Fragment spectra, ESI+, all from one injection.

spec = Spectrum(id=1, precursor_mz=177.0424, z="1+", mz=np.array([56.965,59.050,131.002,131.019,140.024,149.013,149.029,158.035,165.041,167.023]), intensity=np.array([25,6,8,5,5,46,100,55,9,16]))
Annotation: Not annotated. It comes off at 2.9 min.

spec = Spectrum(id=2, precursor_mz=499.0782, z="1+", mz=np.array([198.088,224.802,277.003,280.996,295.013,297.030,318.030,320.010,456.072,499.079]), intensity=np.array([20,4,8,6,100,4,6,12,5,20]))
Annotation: Unassigned. It comes off at 2.9 min.

spec = Spectrum(id=3, precursor_mz=289.1398, z="1+", mz=np.array([72.082,84.045,118.087,130.050,138.092,156.102,172.061,184.097,224.788,229.120]), intensity=np.array([76,28,27,100,4,13,7,41,5,4]), label=["C4H10N+","C4H6NO+","C5H12NO2+","C5H8NO3+","C8H12NO+","C8H14NO2+","C7H10NO4+","C9H14NO3+","","C10H17N2O4+ (C2H4O2 lost)"])
Annotation: Likely formula C12H20N2O6 ([M+H]+, ion C12H21N2O6+). Class: Carboxylic acids and derivatives. Estimated probability 1.00. It comes off at 2.9 min.
Structure candidates for C12H20N2O6 [M+H]+, most likely first: CC(=O)NC(CCC(=O)NC(C(=O)O)C(C)C)C(=O)O (in silico) 0.22; something else 0.78

spec = Spectrum(id=4, precursor_mz=171.1494, z="1+", mz=np.array([55.055,72.045,83.086,89.072,171.149]), intensity=np.array([11,100,25,99,79]), label=["C4H7+","C3H6NO+ (C6H13N lost)","C6H11+ (C3H8N2O lost)","C3H9N2O+ (C6H10 lost)","C9H19N2O+ (precursor)"])
Annotation: Likely formula C9H18N2O ([M+H]+, ion C9H19N2O+). Estimated probability 0.91. It comes off at 3.0 min.
Structure candidates for C9H18N2O [M+H]+, most likely first: 3-Cyclohexyl-1,1-dimethylurea, CN(C)C(=O)NC1CCCCC1 0.28; something else 0.72

spec = Spectrum(id=5, precursor_mz=183.0515, z="1+", mz=np.array([84.056,127.062,155.057,183.051]), intensity=np.array([14,5,100,47]), label=["C3H6N3+ (C3HNO3 lost)","C4H7N4O+ (C2O2 lost)","C5H7N4O2+ (CO lost)","C6H7N4O3+ (precursor)"])
Annotation: Likely formula C6H6N4O3 ([M+H]+, ion C6H7N4O3+). Class: Pteridines and derivatives. Estimated probability 0.92. It comes off at 3.0 min.
Structure candidates for C6H6N4O3 [M+H]+, most likely first: 7-hydroxy-4a,5-dihydro-1H-pteridine-2,4-dione, O=C1NC(=O)C2NC=C(O)N=C2N1 0.07; 1,4a,5,7-tetrahydropyrimido[5,4-d]pyrimidine-2,4,6-trione, O=C1NC(=O)C2NC(=O)NC=C2N1 0.06; 1,5,7,8-tetrahydropteridine-2,4,6-trione, O=C1CNc2[nH]c(=O)[nH]c(=O)c2N1 0.05; 7-hydroxy-1,5,7,8-tetrahydropteridine-2,6-dione, O=C1Nc2cnc(=O)[nH]c2NC1O 0.04; 7-hydroxy-3,5,7,8-tetrahydropteridine-4,6-dione, O=C1Nc2c(nc[nH]c2=O)NC1O 0.04; something else 0.74

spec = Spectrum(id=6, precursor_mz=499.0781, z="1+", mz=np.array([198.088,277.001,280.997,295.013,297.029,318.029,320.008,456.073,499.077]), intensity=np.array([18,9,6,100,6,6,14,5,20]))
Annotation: Unassigned. It comes off at 3.0 min.

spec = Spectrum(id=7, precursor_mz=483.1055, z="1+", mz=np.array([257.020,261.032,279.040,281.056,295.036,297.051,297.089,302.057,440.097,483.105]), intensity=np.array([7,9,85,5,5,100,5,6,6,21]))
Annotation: Not annotated. It comes off at 3.0 min.

spec = Spectrum(id=8, precursor_mz=223.0828, z="1+", mz=np.array([57.034,124.051,166.049,167.057,223.083]), intensity=np.array([5,6,100,64,60]), label=["C3H5O+","C5H6N3O+ (C4H5NO2 lost)","C6H6N4O2+•","C6H7N4O2+ (C3H4O lost)","C9H11N4O3+ (precursor)"])
Annotation: The ion is C9H11N4O3+. Class: Pteridines and derivatives. Estimated probability 1.00. It comes off at 3.0 min.

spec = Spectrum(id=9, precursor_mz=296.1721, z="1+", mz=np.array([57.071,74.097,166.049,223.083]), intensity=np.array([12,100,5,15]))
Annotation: Unassigned. It comes off at 3.0 min.

spec = Spectrum(id=10, precursor_mz=199.1809, z="1+", mz=np.array([69.071,72.045,74.097,83.086,100.076,140.107,194.944,199.181]), intensity=np.array([5,6,100,6,30,4,5,25]), label=["C5H9+","C3H6NO+","C4H12N+","C6H11+","C5H10NO+ (C6H13N lost)","C8H14NO+ (C3H9N lost)","","C11H23N2O+ (precursor)"])
Annotation: Likely formula C11H22N2O ([M+H]+, ion C11H23N2O+). Estimated probability 0.96. It comes off at 3.1 min.
Structure candidates for C11H22N2O [M+H]+, most likely first: 3-cyclohexyl-1,1-diethylurea, CCN(CC)C(=O)NC1CCCCC1 0.20; something else 0.80

spec = Spectrum(id=11, precursor_mz=223.0828, z="1+", mz=np.array([57.034,124.051,166.049,167.057,223.083]), intensity=np.array([5,5,100,64,60]), label=["C3H5O+","C5H6N3O+ (C4H5NO2 lost)","C6H6N4O2+•","C6H7N4O2+ (C3H4O lost)","C9H11N4O3+ (precursor)"])
Annotation: The ion is C9H11N4O3+. Class: Pteridines and derivatives. Estimated probability 1.00. It comes off at 3.1 min.

spec = Spectrum(id=12, precursor_mz=289.1399, z="1+", mz=np.array([72.082,84.045,118.087,130.050,156.102,172.062,184.097,238.240,243.134]), intensity=np.array([72,30,15,100,15,8,41,7,7]), label=["C4H10N+","C4H6NO+","C5H12NO2+","C5H8NO3+","C8H14NO2+","C7H10NO4+","C9H14NO3+","","C11H19N2O4+ (CH2O2 lost)"])
Annotation: Likely formula C12H20N2O6 ([M+H]+, ion C12H21N2O6+). Class: Carboxylic acids and derivatives. Estimated probability 1.00. It comes off at 3.1 min.
Structure candidates for C12H20N2O6 [M+H]+, most likely first: CC(=O)NC(CCC(=O)NC(C(=O)O)C(C)C)C(=O)O (in silico) 0.22; something else 0.78

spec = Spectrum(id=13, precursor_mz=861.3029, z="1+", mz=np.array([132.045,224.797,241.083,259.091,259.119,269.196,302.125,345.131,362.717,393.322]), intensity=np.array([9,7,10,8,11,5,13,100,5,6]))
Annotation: No confident match or formula. It comes off at 3.1 min.

spec = Spectrum(id=14, precursor_mz=199.1809, z="1+", mz=np.array([72.045,74.097,83.086,89.947,100.076,194.944,199.181]), intensity=np.array([8,100,5,4,26,10,28]), label=["C3H6NO+","C4H12N+","C6H11+","","C5H10NO+ (C6H13N lost)","","C11H23N2O+ (precursor)"])
Annotation: Likely formula C11H22N2O ([M+H]+, ion C11H23N2O+). Class: Organic carbonic acids and derivatives. Estimated probability 0.95. It comes off at 3.1 min.
Structure candidates for C11H22N2O [M+H]+, most likely first: 3-cyclohexyl-1,1-diethylurea, CCN(CC)C(=O)NC1CCCCC1 0.20; something else 0.80

spec = Spectrum(id=15, precursor_mz=171.1495, z="1+", mz=np.array([55.055,72.045,83.086,89.072,171.150]), intensity=np.array([13,100,23,98,82]), label=["C4H7+","C3H6NO+ (C6H13N lost)","C6H11+ (C3H8N2O lost)","C3H9N2O+ (C6H10 lost)","C9H19N2O+ (precursor)"])
Annotation: Likely formula C9H18N2O ([M+H]+, ion C9H19N2O+). Estimated probability 0.90. It comes off at 3.2 min.
Structure candidates for C9H18N2O [M+H]+, most likely first: 3-Cyclohexyl-1,1-dimethylurea, CN(C)C(=O)NC1CCCCC1 0.28; something else 0.72

spec = Spectrum(id=16, precursor_mz=390.1877, z="1+", mz=np.array([84.045,86.097,102.055,130.050,132.102,168.066,170.118,198.113,244.118,261.145]), intensity=np.array([30,100,5,22,59,5,9,28,12,17]), label=["C4H6NO+","C5H12N+","C4H8NO2+","C5H8NO3+","C6H14NO2+","C8H10NO3+","C9H16NO2+","C10H16NO3+","C11H18NO5+","C11H21N2O5+"])
Annotation: Likely formula C16H27N3O8 ([M+H]+, ion C16H28N3O8+). Estimated probability 1.00. It comes off at 3.2 min.
Structure candidates for C16H27N3O8 [M+H]+, most likely first: CC(C)CC(NC(=O)CCC(NC(=O)CCC(N)C(=O)O)C(=O)O)C(=O)O (in silico) 0.19; something else 0.81

spec = Spectrum(id=17, precursor_mz=261.1449, z="1+", mz=np.array([84.045,86.097,130.050,132.102,198.113,221.808,244.119]), intensity=np.array([46,100,13,41,15,4,10]), label=["C4H6NO+","C5H12N+","C5H8NO3+","C6H14NO2+","C10H16NO3+ (CH5NO2 lost)","","C11H18NO5+ (NH3 lost)"])
Annotation: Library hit: gamma-Glutamylleucine; C11H20N2O5; [M+H]+; CC(C)CC(NC(=O)CCC(N)C(=O)O)C(=O)O. Stereochemistry is not determined. Co-elutes with scan 16, which gives this ion as a fragment: possibly formed in the source. It comes off at 3.2 min.

spec = Spectrum(id=18, precursor_mz=589.2515, z="1+", mz=np.array([84.045,120.081,130.050,163.844,166.087,186.092,232.098,278.103,295.129,499.257]), intensity=np.array([24,100,8,5,91,6,7,13,28,5]), label=["C4H6NO+","C8H10N+","C5H8NO3+","","C9H12NO2+","C12H12NO+","C13H14NO3+","C14H16NO5+","C14H19N2O5+","C26H35N4O6+ (C2H2O4 lost)"])
Annotation: The ion is C28H37N4O10+. Class: Carboxylic acids and derivatives. Estimated probability 1.00. It comes off at 3.2 min.
Structure candidates for C14H18N2O5 [2M+H]+, most likely first: Glutamylphenylalanine, NC(CCC(=O)NC(Cc1ccccc1)C(=O)O)C(=O)O 0.30; something else 0.70

spec = Spectrum(id=19, precursor_mz=278.1028, z="1+", mz=np.array([103.055,107.050,120.081,130.050,131.050,149.060,186.092,232.097,278.103]), intensity=np.array([39,20,20,4,45,8,22,100,29]), label=["C8H7+","C7H7O+","C8H10N+","C5H8NO3+","C9H7O+","C9H9O2+","C12H12NO+ (C2H4O4 lost)","C13H14NO3+ (CH2O2 lost)","C14H16NO5+ (precursor)"])
Annotation: Likely formula C14H15NO5 ([M+H]+, ion C14H16NO5+). Class: Carboxylic acids and derivatives. Estimated probability 0.86. It comes off at 3.2 min.
Structure candidates, most likely first: O=C(O)C1CCC(=O)N1C(Cc1ccccc1)C(=O)O as [M+H]+ (in silico) 0.17; 2-[[(1R)-1-carboxy-2-phenylethyl]amino]pentanedioic acid, O=C(O)CCC(NC(Cc1ccccc1)C(=O)O)C(=O)O as [M+H-H2O]+ 0.07; O=C(O)C1CC(=O)N(C(Cc2ccccc2)C(=O)O)C1 as [M+H]+ 0.05; CC(=CC(=O)O)C(=O)NC(Cc1ccccc1)C(=O)O as [M+H]+ 0.04; something else 0.67

spec = Spectrum(id=20, precursor_mz=223.0829, z="1+", mz=np.array([57.034,124.051,166.049,167.057,223.083]), intensity=np.array([5,5,100,62,60]), label=["C3H5O+","C5H6N3O+ (C4H5NO2 lost)","C6H6N4O2+•","C6H7N4O2+ (C3H4O lost)","C9H11N4O3+ (precursor)"])
Annotation: Likely formula C9H10N4O3 ([M+H]+, ion C9H11N4O3+). Class: Pteridines and derivatives. Estimated probability 1.00. It comes off at 3.2 min.
Structure candidates for C9H10N4O3 [M+H]+, most likely first: CCC(=O)C1=NC2C(O)=NC(O)=NC2=NC1 (in silico) 0.14; something else 0.86

spec = Spectrum(id=21, precursor_mz=171.1494, z="1+", mz=np.array([55.055,72.045,83.086,89.072,171.150]), intensity=np.array([10,86,23,100,85]), label=["C4H7+","C3H6NO+ (C6H13N lost)","C6H11+ (C3H8N2O lost)","C3H9N2O+ (C6H10 lost)","C9H19N2O+ (precursor)"])
Annotation: Likely formula C9H18N2O ([M+H]+, ion C9H19N2O+). Estimated probability 0.90. It comes off at 3.2 min.
Structure candidates for C9H18N2O [M+H]+, most likely first: 3-Cyclohexyl-1,1-dimethylurea, CN(C)C(=O)NC1CCCCC1 0.28; something else 0.72

spec = Spectrum(id=22, precursor_mz=390.1874, z="1+", mz=np.array([84.045,86.061,86.097,102.055,130.050,132.102,142.050,198.113,244.118,261.145]), intensity=np.array([32,6,100,5,22,64,5,26,15,20]), label=["C4H6NO+","C4H8NO+","C5H12N+","C4H8NO2+","C5H8NO3+","C6H14NO2+","C6H8NO3+","C10H16NO3+","C11H18NO5+","C11H21N2O5+"])
Annotation: Likely formula C16H27N3O8 ([M+H]+, ion C16H28N3O8+). Estimated probability 1.00. It comes off at 3.3 min.
Structure candidates for C16H27N3O8 [M+H]+, most likely first: CC(C)CC(NC(=O)CCC(NC(=O)CCC(N)C(=O)O)C(=O)O)C(=O)O (in silico) 0.19; something else 0.81

spec = Spectrum(id=23, precursor_mz=199.1808, z="1+", mz=np.array([72.045,74.097,83.086,100.076,191.786,194.943,199.181]), intensity=np.array([6,100,6,29,4,6,22]), label=["C3H6NO+","C4H12N+","C6H11+","C5H10NO+ (C6H13N lost)","","","C11H23N2O+ (precursor)"])
Annotation: Likely formula C11H22N2O ([M+H]+, ion C11H23N2O+). Class: Organic carbonic acids and derivatives. Estimated probability 0.95. It comes off at 3.3 min.
Structure candidates for C11H22N2O [M+H]+, most likely first: 3-cyclohexyl-1,1-diethylurea, CCN(CC)C(=O)NC1CCCCC1 0.20; something else 0.80

spec = Spectrum(id=24, precursor_mz=171.1495, z="1+", mz=np.array([55.055,72.045,83.086,89.072,148.978,171.149]), intensity=np.array([8,94,28,100,5,83]), label=["C4H7+","C3H6NO+ (C6H13N lost)","C6H11+ (C3H8N2O lost)","C3H9N2O+ (C6H10 lost)","","C9H19N2O+ (precursor)"])
Annotation: Likely formula C9H18N2O ([M+H]+, ion C9H19N2O+). Estimated probability 0.91. It comes off at 3.3 min.
Structure candidates for C9H18N2O [M+H]+, most likely first: 3-Cyclohexyl-1,1-dimethylurea, CN(C)C(=O)NC1CCCCC1 0.28; something else 0.72

spec = Spectrum(id=25, precursor_mz=390.1875, z="1+", mz=np.array([84.045,86.060,86.097,102.055,130.050,132.102,142.050,198.113,244.118,261.145]), intensity=np.array([26,7,100,5,19,64,6,26,13,18]), label=["C4H6NO+","C4H8NO+","C5H12N+","C4H8NO2+","C5H8NO3+","C6H14NO2+","C6H8NO3+","C10H16NO3+","C11H18NO5+","C11H21N2O5+"])
Annotation: Likely formula C16H27N3O8 ([M+H]+, ion C16H28N3O8+). Class: Carboxylic acids and derivatives. Estimated probability 1.00. It comes off at 3.3 min.
Structure candidates for C16H27N3O8 [M+H]+, most likely first: CC(C)CC(NC(=O)CCC(NC(=O)CCC(N)C(=O)O)C(=O)O)C(=O)O (in silico) 0.19; something else 0.81

spec = Spectrum(id=26, precursor_mz=278.1025, z="1+", mz=np.array([53.904,103.055,107.049,120.081,131.049,149.060,186.092,224.805,232.097,278.101]), intensity=np.array([4,34,27,22,40,8,28,10,100,31]), label=["","C8H7+","C7H7O+","C8H10N+","C9H7O+","C9H9O2+","C12H12NO+ (C2H4O4 lost)","","C13H14NO3+ (CH2O2 lost)","C14H16NO5+ (precursor)"])
Annotation: Likely formula C14H15NO5 ([M+H]+, ion C14H16NO5+). Class: Carboxylic acids and derivatives. Estimated probability 0.85. It comes off at 3.4 min.
Structure candidates, most likely first: O=C(O)C1CCC(=O)N1C(Cc1ccccc1)C(=O)O as [M+H]+ (in silico) 0.17; 2-[[(1R)-1-carboxy-2-phenylethyl]amino]pentanedioic acid, O=C(O)CCC(NC(Cc1ccccc1)C(=O)O)C(=O)O as [M+H-H2O]+ 0.07; O=C(O)C1CC(=O)N(C(Cc2ccccc2)C(=O)O)C1 as [M+H]+ 0.05; CC(=CC(=O)O)C(=O)NC(Cc1ccccc1)C(=O)O as [M+H]+ 0.04; something else 0.67

spec = Spectrum(id=27, precursor_mz=199.1809, z="1+", mz=np.array([69.070,72.045,74.097,100.076,194.943,199.182]), intensity=np.array([5,5,100,23,11,21]), label=["C5H9+","C3H6NO+","C4H12N+","C5H10NO+ (C6H13N lost)","","C11H23N2O+ (precursor)"])
Annotation: Likely formula C11H22N2O ([M+H]+, ion C11H23N2O+). Class: Organic carbonic acids and derivatives. Estimated probability 0.95. It comes off at 3.4 min.
Structure candidates for C11H22N2O [M+H]+, most likely first: 3-cyclohexyl-1,1-diethylurea, CCN(CC)C(=O)NC1CCCCC1 0.20; something else 0.80

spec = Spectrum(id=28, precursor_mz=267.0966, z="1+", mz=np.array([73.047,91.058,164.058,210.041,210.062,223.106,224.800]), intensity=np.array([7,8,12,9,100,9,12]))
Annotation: Unknown. It comes off at 3.4 min.

spec = Spectrum(id=29, precursor_mz=261.1448, z="1+", mz=np.array([84.045,86.097,130.050,132.102,142.050,198.113,224.796,244.120]), intensity=np.array([40,100,13,35,4,10,5,5]), label=["C4H6NO+","C5H12N+","C5H8NO3+","C6H14NO2+","C6H8NO3+","C10H16NO3+ (CH5NO2 lost)","",""])
Annotation: gamma-Glutamylleucine, C11H20N2O5, [M+H]+, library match (level 2). SMILES CC(C)CC(NC(=O)CCC(N)C(=O)O)C(=O)O Isomers are not excluded. It comes off at 3.4 min.

spec = Spectrum(id=30, precursor_mz=171.1495, z="1+", mz=np.array([55.055,72.045,83.086,89.072,171.150]), intensity=np.array([10,91,26,100,81]), label=["C4H7+","C3H6NO+ (C6H13N lost)","C6H11+ (C3H8N2O lost)","C3H9N2O+ (C6H10 lost)","C9H19N2O+ (precursor)"])
Annotation: Likely formula C9H18N2O ([M+H]+, ion C9H19N2O+). Estimated probability 0.90. It comes off at 3.4 min.
Structure candidates for C9H18N2O [M+H]+, most likely first: 3-Cyclohexyl-1,1-dimethylurea, CN(C)C(=O)NC1CCCCC1 0.28; something else 0.72

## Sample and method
Organism or sample type: Synechococcus elongatus
Mass spectrometer: Q Exactive HF
Preparation in this study: Cell pellets from exponentially growing cultures extracted with 20% or 80% MeOH; CutA protein flow-injected with extract; Q Exactive HF.
Genotype: cutA knockout
Treatment: CutA protein flow injection
Extract: 20% methanol
Project: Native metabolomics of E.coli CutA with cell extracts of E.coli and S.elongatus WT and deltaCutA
